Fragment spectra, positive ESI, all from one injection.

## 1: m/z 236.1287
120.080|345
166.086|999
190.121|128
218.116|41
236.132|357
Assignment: Ion formula probably C13H18NO3+. Estimated probability 0.81. Eluted at 15.0 min.
Ranked candidates for C13H17NO3 [M+H]+: 2-(2-methylpropanoylamino)-3-phenylpropanoic acid, CC(C)C(=O)NC(Cc1ccccc1)C(=O)O, p=0.29 | Phe-C4:0, CCCC(=O)NC(Cc1ccccc1)C(=O)O, p=0.16 | not listed, p=0.55
Fragment ions: 120.080: C8H10N+ | 166.086: C9H12NO2+ (loss of C4H6O)

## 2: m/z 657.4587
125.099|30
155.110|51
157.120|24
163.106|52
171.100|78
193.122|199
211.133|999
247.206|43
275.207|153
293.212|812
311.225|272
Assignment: Composition C36H65O10+; not identified further. Estimated probability 0.99. Eluted at 17.4 min.
Fragment ions: 193.122: C12H17O2+ | 211.133: C12H19O3+ | 247.206: C17H27O+ | 293.212: C18H29O3+ | 311.225: C18H31O4+

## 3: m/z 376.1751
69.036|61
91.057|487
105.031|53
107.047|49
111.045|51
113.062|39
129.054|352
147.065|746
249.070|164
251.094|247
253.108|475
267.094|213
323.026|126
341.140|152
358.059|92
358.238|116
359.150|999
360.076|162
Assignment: Likely formula C20H22O6 ([M+NH4]+, ion C20H26NO6+). Estimated probability 0.97. Eluted at 17.3 min.
Ranked candidates for C20H22O6 [M+NH4]+: OCC(O)C1OC(c2ccccc2)OC2COC(c3ccccc3)OC21, p=0.16 | OCC1OC(c2ccccc2)OC2COC(c3ccccc3)OC2C1O, p=0.06 | OCC1OC(c2ccccc2)OCC2OC(c3ccccc3)OC2C1O, p=0.05 | OC1COC(c2ccccc2)OCC2OC(c3ccccc3)OC2C1O, p=0.05 | OCC1OC(c2ccccc2)OC2C(CO)OC(c3ccccc3)OC12, p=0.04 | not listed, p=0.64
Fragment ions: 111.045: C6H7O2+ | 129.054: C6H9O3+ | 147.065: C6H11O4+ | 251.094: C13H15O5+ | 253.108: C13H17O5+ | 341.140: C20H21O5+ (loss of H2O + NH3) | 359.150: C20H23O6+ (loss of NH3)

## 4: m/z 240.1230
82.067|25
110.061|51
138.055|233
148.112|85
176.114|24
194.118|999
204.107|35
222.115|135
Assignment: Likely formula C12H17NO4 ([M+H]+, ion C12H18NO4+). Estimated probability 0.97. Eluted at 14.6 min.
Fragment ions: 110.061: C6H8NO+ | 138.055: C7H8NO2+ | 148.112: C10H14N+ (loss of C2H4O4) | 194.118: C11H16NO2+ (loss of CH2O2) | 222.115: C12H16NO3+ (loss of H2O)

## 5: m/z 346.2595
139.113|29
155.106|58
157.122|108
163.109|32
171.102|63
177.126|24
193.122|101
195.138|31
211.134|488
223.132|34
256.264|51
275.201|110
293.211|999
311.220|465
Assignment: Likely formula C18H32O5 ([M+NH4]+, ion C18H36NO5+). Estimated probability 0.99. Eluted at 17.3 min.
Fragment ions: 155.106: C9H15O2+ | 157.122: C9H17O2+ | 171.102: C9H15O3+ | 256.264: C16H34NO+ (loss of C2H2O4) | 275.201: C18H27O2+ (loss of H9NO3) | 293.211: C18H29O3+ (loss of 2 H2O + NH3)

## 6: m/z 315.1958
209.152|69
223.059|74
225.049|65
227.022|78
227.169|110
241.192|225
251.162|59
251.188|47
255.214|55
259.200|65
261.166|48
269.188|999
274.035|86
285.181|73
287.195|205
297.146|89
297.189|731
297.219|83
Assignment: Unknown. Eluted at 15.1 min.

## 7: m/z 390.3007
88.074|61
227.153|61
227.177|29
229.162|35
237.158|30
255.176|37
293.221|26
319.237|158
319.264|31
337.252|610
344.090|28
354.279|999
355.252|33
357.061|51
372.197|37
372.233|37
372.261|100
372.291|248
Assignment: Composition C24H40NO3+; not identified further. Likely class: Steroids and steroid derivatives. Estimated probability 1.00. Eluted at 16.7 min.
Fragment ions: 337.252: C24H33O+ (loss of 2 H2O + NH3) | 354.279: C24H36NO+ (loss of 2 H2O) | 372.291: C24H38NO2+ (loss of H2O)

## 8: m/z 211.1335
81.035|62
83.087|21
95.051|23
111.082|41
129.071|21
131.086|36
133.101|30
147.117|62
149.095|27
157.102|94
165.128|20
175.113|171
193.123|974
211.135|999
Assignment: Composition C12H19O3+; not identified further. Estimated probability 1.00. Eluted at 17.4 min.
Fragment ions: 111.082: C7H11O+ | 147.117: C11H15+ (loss of CH2O2 + H2O) | 157.102: C12H13+ (loss of 3 H2O) | 175.113: C12H15O+ (loss of 2 H2O) | 193.123: C12H17O2+ (loss of H2O) | 211.135: precursor

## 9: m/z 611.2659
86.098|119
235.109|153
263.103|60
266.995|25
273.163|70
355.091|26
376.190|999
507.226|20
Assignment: Unassigned. Eluted at 14.7 min.

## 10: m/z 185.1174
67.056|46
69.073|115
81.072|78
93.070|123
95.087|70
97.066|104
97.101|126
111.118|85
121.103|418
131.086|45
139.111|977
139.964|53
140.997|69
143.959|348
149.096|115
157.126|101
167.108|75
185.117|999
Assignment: Composition C10H17O3+; not identified further. Likely class: Lactones. Estimated probability 1.00. Eluted at 14.8 min.
Fragment ions: 93.070: C7H9+ (loss of C3H8O3) | 97.101: C7H13+ (loss of C3H4O3) | 111.118: C8H15+ (loss of C2H2O3) | 131.086: C10H11+ (loss of 3 H2O) | 139.111: C9H15O+ (loss of CH2O2) | 149.096: C10H13O+ (loss of 2 H2O) | 167.108: C10H15O2+ (loss of H2O) | 185.117: precursor

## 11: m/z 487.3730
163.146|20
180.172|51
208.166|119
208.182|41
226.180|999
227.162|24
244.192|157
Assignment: Composition C26H51N2O6+; not identified further. Estimated probability 0.97. Eluted at 16.3 min.
Fragment ions: 226.180: C13H24NO2+ | 244.192: C13H26NO3+

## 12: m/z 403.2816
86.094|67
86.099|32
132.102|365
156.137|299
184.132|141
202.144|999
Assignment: Composition C20H39N2O6+; not identified further. Estimated probability 1.00. Eluted at 14.2 min.
Fragment ions: 132.102: C6H14NO2+ | 202.144: C10H20NO3+

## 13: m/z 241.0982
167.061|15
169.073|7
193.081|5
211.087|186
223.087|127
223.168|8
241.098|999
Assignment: Likely formula C14H12N2O2 ([M+H]+, ion C14H13N2O2+). Estimated probability 0.98. Eluted at 15.9 min.
Ranked candidates for C14H12N2O2 [M+H]+: 3-hydroxy-1-(9H-pyrido[3,4-b]indol-1-yl)propan-1-one, O=C(CCO)c1nccc2c1[nH]c1ccccc12 (in silico), p=0.14 | not listed, p=0.86
Fragment ions: 167.061: C11H7N2+ (loss of C3H6O2) | 211.087: C13H11N2O+ (loss of CH2O) | 223.087: C14H11N2O+ (loss of H2O) | 241.098: precursor

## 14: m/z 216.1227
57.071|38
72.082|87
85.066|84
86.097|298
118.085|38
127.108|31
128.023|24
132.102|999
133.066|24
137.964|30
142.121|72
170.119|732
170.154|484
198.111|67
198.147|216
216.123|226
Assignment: Likely formula C10H17NO4 ([M+H]+, ion C10H18NO4+). Estimated probability 0.98. Eluted at 15.1 min.
Fragment ions: 72.082: C4H10N+ | 85.066: C5H9O+ | 86.097: C5H12N+ | 132.102: C6H14NO2+ (loss of C4H4O2) | 170.119: C9H16NO2+ (loss of CH2O2) | 216.123: precursor

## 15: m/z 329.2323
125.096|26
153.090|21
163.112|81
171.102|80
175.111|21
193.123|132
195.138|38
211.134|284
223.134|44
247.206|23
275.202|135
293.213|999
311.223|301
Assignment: Likely formula C18H32O5 ([M+H]+, ion C18H33O5+). Estimated probability 0.87. Eluted at 17.2 min.
Fragment ions: 163.112: C11H15O+ | 171.102: C9H15O3+ | 211.134: C12H19O3+ | 275.202: C18H27O2+ (loss of 3 H2O) | 293.213: C18H29O3+ (loss of 2 H2O) | 311.223: C18H31O4+ (loss of H2O)

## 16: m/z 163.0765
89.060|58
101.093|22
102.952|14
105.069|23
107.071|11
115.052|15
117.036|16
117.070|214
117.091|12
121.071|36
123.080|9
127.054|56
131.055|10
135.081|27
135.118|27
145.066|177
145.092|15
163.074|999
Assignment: Likely formula C10H10O2 ([M+H]+, ion C10H11O2+). Estimated probability 0.91. Eluted at 14.4 min.
Fragment ions: 105.069: C8H9+ (loss of C2H2O2) | 117.070: C9H9+ (loss of CH2O2) | 127.054: C10H7+ (loss of 2 H2O) | 135.081: C9H11O+ (loss of CO) | 145.066: C10H9O+ (loss of H2O) | 163.074: precursor

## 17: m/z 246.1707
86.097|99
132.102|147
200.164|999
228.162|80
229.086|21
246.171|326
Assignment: Composition C12H24NO4+; not identified further. Estimated probability 1.00. Eluted at 15.5 min.
Fragment ions: 86.097: C5H12N+ | 132.102: C6H14NO2+ | 200.164: C11H22NO2+ (loss of CH2O2) | 246.171: precursor

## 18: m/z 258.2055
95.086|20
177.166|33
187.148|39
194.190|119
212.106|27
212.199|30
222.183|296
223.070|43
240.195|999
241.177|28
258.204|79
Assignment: Composition C14H28NO3+; not identified further. Another ion of the same compound would help confirm this. Estimated probability 0.97. Eluted at 17.1 min.
Fragment ions: 194.190: C13H24N+ (loss of CH2O2 + H2O) | 240.195: C14H26NO2+ (loss of H2O) | 258.204: precursor

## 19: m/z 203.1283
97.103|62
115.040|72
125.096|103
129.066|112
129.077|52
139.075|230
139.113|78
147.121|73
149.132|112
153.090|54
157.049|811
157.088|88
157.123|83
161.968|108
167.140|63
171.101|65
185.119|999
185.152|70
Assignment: Likely formula C10H18O4 ([M+H]+, ion C10H19O4+). Estimated probability 0.95. Eluted at 16.0 min.
Ranked candidates for C10H18O4 [M+H]+: COC(=O)CCCCCCCC(=O)O, p=0.34 | Sebacic acid, O=C(O)CCCCCCCCC(=O)O, p=0.06 | not listed, p=0.60
Fragment ions: 115.040: C5H7O3+ (loss of C5H12O) | 125.096: C8H13O+ (loss of C2H6O3) | 139.075: C8H11O2+ (loss of C2H8O2) | 139.113: C9H15O+ (loss of CH2O2 + H2O) | 153.090: C9H13O2+ (loss of CH6O2) | 157.123: C9H17O2+ (loss of CH2O2) | 185.119: C10H17O3+ (loss of H2O)

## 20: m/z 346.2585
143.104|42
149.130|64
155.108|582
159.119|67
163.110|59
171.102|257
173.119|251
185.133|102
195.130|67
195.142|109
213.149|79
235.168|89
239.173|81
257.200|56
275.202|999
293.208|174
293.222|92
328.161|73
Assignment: Composition C18H36NO5+; not identified further. Estimated probability 0.99. Eluted at 15.9 min.
Fragment ions: 155.108: C9H15O2+ | 171.102: C9H15O3+ | 173.119: C12H15N+• | 185.133: C14H17+ | 213.149: C12H21O3+ | 235.168: C15H23O2+ | 275.202: C18H27O2+ (loss of H9NO3)

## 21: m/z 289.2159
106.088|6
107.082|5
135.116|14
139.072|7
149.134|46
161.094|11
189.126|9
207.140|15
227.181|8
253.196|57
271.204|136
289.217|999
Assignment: Likely formula C19H28O2 ([M+H]+, ion C19H29O2+). Estimated probability 0.91. Eluted at 17.1 min.
Ranked candidates for C19H28O2 [M+H]+: CC12CCCC1C1CCC3=CC(=O)C(O)CC3(C)C1CC2, p=0.11 | CC12CCCC1C1CCC3CCC(=O)C(=O)C3(C)C1CC2, p=0.04 | CC12CCC3C(CCC4CCCCC43C)C1CC(=O)C2=O, p=0.04 | not listed, p=0.81
Fragment ions: 135.116: C10H15+ | 149.134: C11H17+ | 227.181: C17H23+ (loss of C2H6O2) | 253.196: C19H25+ (loss of 2 H2O) | 271.204: C19H27O+ (loss of H2O) | 289.217: precursor

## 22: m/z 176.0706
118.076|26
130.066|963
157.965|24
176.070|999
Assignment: Likely formula C10H9NO2 ([M+H]+, ion C10H10NO2+). Estimated probability 0.99. Eluted at 14.1 min.
Ranked candidates for C10H9NO2 [M+H]+: Indole-3-acetic acid, O=C(O)Cc1c[nH]c2ccccc12, p=0.29 | not listed, p=0.71
Fragment ions: 130.066: C9H8N+ (loss of CH2O2) | 176.070: precursor

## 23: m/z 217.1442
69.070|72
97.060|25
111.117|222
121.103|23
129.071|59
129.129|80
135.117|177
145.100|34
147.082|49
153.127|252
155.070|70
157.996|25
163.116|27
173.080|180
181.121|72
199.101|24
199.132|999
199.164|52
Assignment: Likely formula C11H20O4 ([M+H]+, ion C11H21O4+). Estimated probability 0.95. Eluted at 15.8 min.
Fragment ions: 69.070: C5H9+ | 111.117: C8H15+ | 129.071: C10H9+ (loss of CH12O4) | 129.129: C8H17O+ (loss of C3H4O3) | 135.117: C10H15+ (loss of CH6O4) | 147.082: C10H11O+ (loss of CH10O3) | 153.127: C10H17O+ (loss of CH2O2 + H2O) | 155.070: C8H11O3+ (loss of C3H10O) | 199.132: C11H19O3+ (loss of H2O)

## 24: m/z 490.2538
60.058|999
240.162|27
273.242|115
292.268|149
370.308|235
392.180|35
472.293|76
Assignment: No annotation. Eluted at 16.9 min.

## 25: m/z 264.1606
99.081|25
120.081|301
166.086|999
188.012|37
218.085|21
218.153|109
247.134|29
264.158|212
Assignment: Tentative: Phe-C6:0 (C15H21NO3, [M+H]+), CCCCCC(=O)NC(Cc1ccccc1)C(=O)O, or a close isomer. Eluted at 17.3 min.
Fragment ions: 99.081: C6H11O+ | 120.081: C8H10N+ | 166.086: C9H12NO2+ (loss of C6H10O) | 264.158: precursor

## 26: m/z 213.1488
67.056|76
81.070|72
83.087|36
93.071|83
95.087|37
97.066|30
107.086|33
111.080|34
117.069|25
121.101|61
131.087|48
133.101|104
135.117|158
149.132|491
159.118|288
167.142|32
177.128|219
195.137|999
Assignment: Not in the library, but it fragments like Loliolide (CC1(C)CC(O)CC2(C)OC(=O)C=C12) offset by +16.0313 = +CH4. 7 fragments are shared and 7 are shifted. That gives C12H20O3 ([M+H]+). The scaffold is a hypothesis. Eluted at 16.4 min.
Fragment ions: 81.070: C6H9+ | 93.071: C7H9+ | 107.086: C8H11+ | 111.080: C7H11O+ | 121.101: C9H13+ (loss of C3H8O3) | 131.087: C10H11+ (loss of C2H10O3) | 133.101: C10H13+ (loss of C2H8O3) | 135.117: C10H15+ (loss of C2H6O3) | 149.132: C11H17+ (loss of CH2O2 + H2O) | 159.118: C12H15+ (loss of 3 H2O) | 177.128: C12H17O+ (loss of 2 H2O) | 195.137: C12H19O2+ (loss of H2O)

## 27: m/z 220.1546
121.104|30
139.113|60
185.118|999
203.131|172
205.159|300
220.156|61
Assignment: Composition C10H22NO4+; not identified further. Another ion of the same compound would help confirm this. Estimated probability 0.90. Eluted at 14.8 min.
Fragment ions: 185.118: C10H17O3+ (loss of H2O + NH3) | 220.156: precursor

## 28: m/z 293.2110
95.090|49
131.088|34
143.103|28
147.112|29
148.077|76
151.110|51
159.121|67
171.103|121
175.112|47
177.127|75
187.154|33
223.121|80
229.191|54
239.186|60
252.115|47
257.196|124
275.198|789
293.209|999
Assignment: Not annotated. Eluted at 16.6 min.

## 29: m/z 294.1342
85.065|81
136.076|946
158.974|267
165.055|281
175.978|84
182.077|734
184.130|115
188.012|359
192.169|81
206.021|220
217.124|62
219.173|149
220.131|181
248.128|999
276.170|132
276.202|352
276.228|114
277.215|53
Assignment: Likely formula C15H19NO5 ([M+H]+, ion C15H20NO5+). Likely class: Carboxylic acids and derivatives. Estimated probability 0.97. Eluted at 15.7 min.
Fragment ions: 85.065: C5H9O+ | 136.076: C8H10NO+ | 165.055: C9H9O3+ | 206.021: C10H6O5+• | 217.124: C14H17O2+ (loss of CH3NO3) | 248.128: C14H18NO3+ (loss of CH2O2)

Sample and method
Organism or sample type: Aspergillus sydowii
Mass spectrometer: TripleTOF 5600
Study design: Aspergillus sydowii was grown at optimal (1 M) and saturated (5.13 M) NaCl to study the metabolome under hypersaline stress. Culture supernatants were compared with their matching salt media controls without the fungus.
Preparation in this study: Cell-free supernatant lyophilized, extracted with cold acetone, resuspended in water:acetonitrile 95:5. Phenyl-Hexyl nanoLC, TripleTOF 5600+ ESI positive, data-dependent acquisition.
Treatment: 5.13 M NaCl
Method: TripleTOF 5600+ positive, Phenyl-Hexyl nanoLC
Time: 4 days
Strain: EXF-12860
Material: culture supernatant
Study: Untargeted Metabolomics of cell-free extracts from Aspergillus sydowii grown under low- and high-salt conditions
